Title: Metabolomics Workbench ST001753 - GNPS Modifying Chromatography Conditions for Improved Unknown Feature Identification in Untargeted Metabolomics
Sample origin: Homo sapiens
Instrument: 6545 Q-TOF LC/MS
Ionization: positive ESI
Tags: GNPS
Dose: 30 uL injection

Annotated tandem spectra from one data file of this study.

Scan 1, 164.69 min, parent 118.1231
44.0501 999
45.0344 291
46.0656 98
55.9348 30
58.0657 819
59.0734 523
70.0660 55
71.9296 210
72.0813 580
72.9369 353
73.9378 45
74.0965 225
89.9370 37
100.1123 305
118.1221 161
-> Peaks explained: 100.1123 C6H14N+, 72.0813 C4H10N+, 58.0657 C3H8N+, 44.0501 C2H6N+. C6H15NO, [M+H]+: N,N-Diethylethanolamine or an isomer (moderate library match). CCN(CC)CCO

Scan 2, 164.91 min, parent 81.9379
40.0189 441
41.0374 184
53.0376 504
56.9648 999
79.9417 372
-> No confident match or formula.

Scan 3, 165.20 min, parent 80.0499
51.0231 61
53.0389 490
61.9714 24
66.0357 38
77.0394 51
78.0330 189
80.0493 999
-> Composition C5H6N+; not identified further.

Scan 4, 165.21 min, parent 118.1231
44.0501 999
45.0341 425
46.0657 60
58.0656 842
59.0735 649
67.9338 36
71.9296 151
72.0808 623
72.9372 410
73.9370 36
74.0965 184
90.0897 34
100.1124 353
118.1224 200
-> Formula C6H15NO, ion [M+H]+. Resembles N,N-Diethylethanolamine (CCN(CC)CCO) but not peak for peak; possibly an isomer.

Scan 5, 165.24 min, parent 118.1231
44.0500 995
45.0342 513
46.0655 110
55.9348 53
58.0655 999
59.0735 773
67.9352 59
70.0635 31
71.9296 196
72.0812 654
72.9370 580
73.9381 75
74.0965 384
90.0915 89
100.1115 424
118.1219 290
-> Main product ions: 58.0655 C3H8N+, 44.0500 C2H6N+. Formula C6H15NO, ion [M+H]+. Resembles N,N-Diethylethanolamine (C(O)CN(CC)CC) but not peak for peak; possibly an isomer.

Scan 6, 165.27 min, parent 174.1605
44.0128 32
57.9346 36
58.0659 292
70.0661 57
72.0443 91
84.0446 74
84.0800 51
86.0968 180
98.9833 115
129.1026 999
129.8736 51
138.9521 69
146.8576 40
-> Composition C8H20N3O+; not identified further.
Candidates for C8H19N3O [M+H]+, with the chance of each: 19% 1-[3-(dimethylamino)propyl]-3-ethylurea, CCNC(=O)NCCCN(C)C; 81% not listed

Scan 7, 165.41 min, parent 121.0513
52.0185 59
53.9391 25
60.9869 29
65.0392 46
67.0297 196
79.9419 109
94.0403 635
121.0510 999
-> Putatively Purine (C5H4N4, [M+H]+): c1ncc2nc[nH]c2n1

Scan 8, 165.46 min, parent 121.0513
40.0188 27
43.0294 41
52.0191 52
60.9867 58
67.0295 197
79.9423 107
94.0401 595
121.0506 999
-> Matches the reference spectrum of Purine. Formula C5H4N4, ion [M+H]+, structure c1ncc2nc[nH]c2n1.

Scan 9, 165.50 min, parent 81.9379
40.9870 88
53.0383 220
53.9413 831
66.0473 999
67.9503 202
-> No confident match or formula.

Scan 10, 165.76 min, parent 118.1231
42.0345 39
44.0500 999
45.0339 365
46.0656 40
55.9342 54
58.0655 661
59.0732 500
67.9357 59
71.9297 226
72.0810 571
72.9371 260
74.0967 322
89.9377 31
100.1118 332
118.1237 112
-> Level 3: C6H15NO | [M+H]+ | N,N-Diethylethanolamine or isomer | CCN(CC)CCO

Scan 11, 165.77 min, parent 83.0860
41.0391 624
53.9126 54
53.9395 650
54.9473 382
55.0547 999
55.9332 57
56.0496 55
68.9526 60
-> Main product ions: 55.0547 C4H7+, 41.0391 C3H5+. Composition C6H11+; not identified further.

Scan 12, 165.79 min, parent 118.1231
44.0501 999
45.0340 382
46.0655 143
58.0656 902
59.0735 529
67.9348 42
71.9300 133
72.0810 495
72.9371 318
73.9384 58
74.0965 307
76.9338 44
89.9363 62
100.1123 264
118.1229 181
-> Fragments: 58.0656 C3H8N+, 44.0501 C2H6N+. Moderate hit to N,N-Diethylethanolamine, CCN(CC)CCO; C6H15NO as [M+H]+. The formula is firmer than the structure.

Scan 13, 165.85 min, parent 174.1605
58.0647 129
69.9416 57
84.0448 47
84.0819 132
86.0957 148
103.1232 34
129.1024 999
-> Composition C8H20N3O+; not identified further.
Candidates for C8H19N3O [M+H]+, with the chance of each: 20% 1-[3-(dimethylamino)propyl]-3-ethylurea, CCNC(=O)NCCCN(C)C; 80% not listed

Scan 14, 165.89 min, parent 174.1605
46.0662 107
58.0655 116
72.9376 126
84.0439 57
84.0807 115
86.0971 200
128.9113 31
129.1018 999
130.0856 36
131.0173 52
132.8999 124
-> Composition C8H20N3O+; not identified further.
Candidates for C8H19N3O [M+H]+, with the chance of each: 19% 1-[3-(dimethylamino)propyl]-3-ethylurea, CCNC(=O)NCCCN(C)C; 81% not listed

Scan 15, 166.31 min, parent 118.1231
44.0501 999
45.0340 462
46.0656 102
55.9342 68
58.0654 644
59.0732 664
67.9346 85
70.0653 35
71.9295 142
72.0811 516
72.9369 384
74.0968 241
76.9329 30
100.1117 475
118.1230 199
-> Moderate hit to N,N-Diethylethanolamine, CCN(CC)CCO; C6H15NO as [M+H]+. The formula is firmer than the structure.

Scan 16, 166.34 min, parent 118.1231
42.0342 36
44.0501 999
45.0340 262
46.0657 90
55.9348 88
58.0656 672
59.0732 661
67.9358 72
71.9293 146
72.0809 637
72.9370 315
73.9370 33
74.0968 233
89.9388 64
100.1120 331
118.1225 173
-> Tentative: N,N-Diethylethanolamine (C6H15NO, [M+H]+), CCN(CC)CCO, or a close isomer.

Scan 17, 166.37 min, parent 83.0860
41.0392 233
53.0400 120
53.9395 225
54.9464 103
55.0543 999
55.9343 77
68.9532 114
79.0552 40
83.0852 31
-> Fragment formulas: 55.0543 C4H7+, 41.0392 C3H5+. Composition C6H11+; not identified further.

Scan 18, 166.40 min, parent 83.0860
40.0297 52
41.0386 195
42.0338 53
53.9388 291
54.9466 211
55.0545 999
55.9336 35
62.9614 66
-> Main product ions: 55.0545 C4H7+, 41.0386 C3H5+. Composition C6H11+; not identified further.

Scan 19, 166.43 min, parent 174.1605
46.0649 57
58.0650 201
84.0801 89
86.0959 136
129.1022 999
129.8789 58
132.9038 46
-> Composition C8H20N3O+; not identified further.
Candidates for C8H19N3O [M+H]+, with the chance of each: 20% 1-[3-(dimethylamino)propyl]-3-ethylurea, CCNC(=O)NCCCN(C)C; 80% not listed

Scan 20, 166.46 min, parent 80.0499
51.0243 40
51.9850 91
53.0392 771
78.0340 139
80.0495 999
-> Composition C5H6N+; not identified further.
